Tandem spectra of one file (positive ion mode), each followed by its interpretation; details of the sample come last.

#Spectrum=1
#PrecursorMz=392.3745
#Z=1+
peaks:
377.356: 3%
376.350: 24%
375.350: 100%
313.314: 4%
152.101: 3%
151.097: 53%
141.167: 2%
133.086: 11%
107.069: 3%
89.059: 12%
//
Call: Ion C22H50NO4+, likely [M+NH4]+ of C22H46O4; structure open. Confidence 0.91. Elutes at 501 s.
Assigned peaks: 375.350 C22H47O4+ loss of NH3; 151.097 C6H15O4+
Possible structures for C22H46O4 [M+NH4]+ (probability): 2-[2-(2-hexadecoxyethoxy)ethoxy]ethanol, CCCCCCCCCCCCCCCCOCCOCCOCCO, p=46%; other, p=54%

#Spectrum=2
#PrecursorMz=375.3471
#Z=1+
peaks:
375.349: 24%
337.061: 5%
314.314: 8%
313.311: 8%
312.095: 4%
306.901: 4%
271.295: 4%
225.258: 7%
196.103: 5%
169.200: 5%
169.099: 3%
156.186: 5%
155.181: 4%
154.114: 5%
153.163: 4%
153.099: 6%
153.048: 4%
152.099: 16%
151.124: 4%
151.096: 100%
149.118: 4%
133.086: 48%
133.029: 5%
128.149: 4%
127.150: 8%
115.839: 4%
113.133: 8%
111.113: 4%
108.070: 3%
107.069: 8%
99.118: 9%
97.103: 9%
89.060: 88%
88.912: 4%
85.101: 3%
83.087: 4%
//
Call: The ion is C22H47O4+. Class: Organooxygen compounds. Confidence 1.00. Elutes at 501 s.
Assigned peaks: 375.349 C22H47O4+ precursor; 313.311 C20H41O2+ loss of C2H6O2; 225.258 C16H33+; 153.163 C11H21+; 151.096 C6H15O4+; 149.118 C7H17O3+; 113.133 C8H17+; 107.069 C4H11O3+; 99.118 C7H15+

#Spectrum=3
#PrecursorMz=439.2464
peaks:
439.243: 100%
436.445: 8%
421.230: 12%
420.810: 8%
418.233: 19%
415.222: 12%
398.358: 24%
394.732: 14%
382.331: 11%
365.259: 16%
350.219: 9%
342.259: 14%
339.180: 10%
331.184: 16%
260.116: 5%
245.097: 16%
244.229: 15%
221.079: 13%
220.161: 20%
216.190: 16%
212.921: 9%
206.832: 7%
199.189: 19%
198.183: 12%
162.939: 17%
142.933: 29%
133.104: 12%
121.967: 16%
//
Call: No confident match or formula. Elutes at 511 s.

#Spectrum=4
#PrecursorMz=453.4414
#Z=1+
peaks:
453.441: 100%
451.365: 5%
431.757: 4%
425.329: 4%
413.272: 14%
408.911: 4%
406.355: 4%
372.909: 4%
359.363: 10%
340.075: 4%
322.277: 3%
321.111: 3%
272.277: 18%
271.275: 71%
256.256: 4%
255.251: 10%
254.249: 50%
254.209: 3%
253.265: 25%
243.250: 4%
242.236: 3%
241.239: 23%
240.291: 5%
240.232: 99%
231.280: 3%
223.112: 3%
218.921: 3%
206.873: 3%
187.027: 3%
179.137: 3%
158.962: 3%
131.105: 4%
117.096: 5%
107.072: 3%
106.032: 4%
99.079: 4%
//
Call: Ion C28H57N2O2+, likely [M+H]+ of C28H56N2O2; structure open. Class: Fatty Acyls. Confidence 0.94. Elutes at 525 s.
Assigned peaks: 453.441 C28H57N2O2+ precursor; 359.363 C21H47N2O2+ loss of C7H10; 271.275 C16H35N2O+; 254.249 C16H32NO+; 253.265 C16H33N2+; 240.232 C15H30NO+
Possible structures for C28H56N2O2 [M+H]+ (probability): CCCCCCCCCCCC(=O)NCCCN(C)C(=O)CCCCCCCCCCC (in silico), p=15%; other, p=85%

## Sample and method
Species named by the depositors: Homo sapiens
MS platform: maXis
Preparation in this study: Products extracted in 50:50 ethanol/water, dried, resuspended with internal standards (fluconazole, amitriptyline); UPLC C18 column, maXis Q-TOF, positive ESI, data-dependent MS/MS, m/z 80-2000.
Sample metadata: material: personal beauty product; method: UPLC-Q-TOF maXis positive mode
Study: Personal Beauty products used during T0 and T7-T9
